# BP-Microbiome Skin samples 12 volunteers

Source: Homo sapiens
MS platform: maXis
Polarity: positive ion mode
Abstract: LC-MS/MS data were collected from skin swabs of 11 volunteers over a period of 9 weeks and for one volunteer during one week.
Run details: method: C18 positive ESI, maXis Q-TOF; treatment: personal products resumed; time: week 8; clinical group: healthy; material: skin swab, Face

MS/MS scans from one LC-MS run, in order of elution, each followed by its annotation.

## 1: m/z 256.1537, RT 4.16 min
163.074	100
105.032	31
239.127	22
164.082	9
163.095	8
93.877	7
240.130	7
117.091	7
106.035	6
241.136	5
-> Ion C13H22NO4+, likely [M+NH4]+ of C13H18O4; structure open. Class: Benzene and substituted derivatives. Estimated probability 0.94.
Possible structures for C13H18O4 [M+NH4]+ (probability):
- 0.28 1-(2-hydroxypropoxy)propan-2-yl benzoate, CC(O)COCC(C)OC(=O)c1ccccc1
- 0.09 1-(1-hydroxypropan-2-yloxy)propan-2-yl benzoate, CC(CO)OCC(C)OC(=O)c1ccccc1
- 0.07 2-(2-hydroxypropoxy)propyl benzoate, CC(O)COC(C)COC(=O)c1ccccc1
- 0.03 2-(1-hydroxypropan-2-yloxy)propyl benzoate, CC(CO)OC(C)COC(=O)c1ccccc1
- 0.53 other
Peak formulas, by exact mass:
- m/z 239.127 C13H19O4+ (NH3 lost)
- m/z 163.095 C7H15O4+ (C6H7N lost)
- m/z 163.074 C10H11O2+ (C3H11NO2 lost)
- m/z 117.091 C6H13O2+
- m/z 105.032 C7H5O+

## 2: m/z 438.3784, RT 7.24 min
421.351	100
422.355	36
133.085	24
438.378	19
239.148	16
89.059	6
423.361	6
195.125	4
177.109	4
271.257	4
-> Ion C23H52NO6+, likely [M+NH4]+ of C23H48O6; structure open. Estimated probability 0.94.
Possible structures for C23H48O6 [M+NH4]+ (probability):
- 0.37 2-[2-[2-[2-(2-tridecoxyethoxy)ethoxy]ethoxy]ethoxy]ethanol, CCCCCCCCCCCCCOCCOCCOCCOCCOCCO
- 0.03 CCCCCCCCCCC(C)COCCOCCOCCOCCOCCO (in silico)
- 0.60 other
Peak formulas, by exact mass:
- m/z 438.378 C23H52NO6+ (precursor)
- m/z 421.351 C23H49O6+ (NH3 lost)
- m/z 239.148 C10H23O6+

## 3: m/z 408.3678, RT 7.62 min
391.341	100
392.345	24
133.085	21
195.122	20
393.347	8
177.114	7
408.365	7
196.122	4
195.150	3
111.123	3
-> Ion C22H50NO5+, likely [M+NH4]+ of C22H46O5; structure open. Estimated probability 0.95.
Possible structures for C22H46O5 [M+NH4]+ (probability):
- 0.45 2-[2-[2-(2-tetradecoxyethoxy)ethoxy]ethoxy]ethanol, CCCCCCCCCCCCCCOCCOCCOCCOCCO
- 0.03 CCCCCCCCCCC(C)CCOCCOCCOCCOCCO (in silico)
- 0.52 other
Peak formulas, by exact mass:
- m/z 408.365 C22H50NO5+ (precursor)
- m/z 391.341 C22H47O5+ (NH3 lost)
- m/z 195.122 C8H19O5+

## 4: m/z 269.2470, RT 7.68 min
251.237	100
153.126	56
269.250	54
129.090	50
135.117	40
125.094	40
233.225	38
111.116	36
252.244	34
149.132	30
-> The ion is C17H33O2+. Estimated probability 1.00.
Peak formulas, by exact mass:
- m/z 269.250 C17H33O2+ (precursor)
- m/z 251.237 C17H31O+ (H2O lost)
- m/z 233.225 C17H29+ (2 H2O lost)
- m/z 153.126 C10H17O+
- m/z 135.117 C10H15+
- m/z 129.090 C7H13O2+
- m/z 111.116 C8H15+

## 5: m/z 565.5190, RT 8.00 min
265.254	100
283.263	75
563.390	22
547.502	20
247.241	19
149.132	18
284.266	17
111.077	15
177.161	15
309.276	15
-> The ion is C36H69O4+. Class: Fatty Acyls. Estimated probability 0.99.
Peak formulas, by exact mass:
- m/z 309.276 C20H37O2+
- m/z 283.263 C18H35O2+
- m/z 265.254 C18H33O+
- m/z 247.241 C18H31+
- m/z 149.132 C11H17+

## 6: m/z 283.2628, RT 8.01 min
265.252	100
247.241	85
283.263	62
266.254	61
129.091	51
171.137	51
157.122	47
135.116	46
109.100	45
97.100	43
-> The ion is C18H35O2+. Class: Fatty Acyls. Possibly formed in the source. Estimated probability 1.00.
Peak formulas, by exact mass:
- m/z 283.263 C18H35O2+ (precursor)
- m/z 265.252 C18H33O+ (H2O lost)
- m/z 247.241 C18H31+ (2 H2O lost)
- m/z 171.137 C10H19O2+
- m/z 157.122 C9H17O2+
- m/z 135.116 C10H15+
- m/z 129.091 C7H13O2+
- m/z 109.100 C8H13+
- m/z 97.100 C7H13+
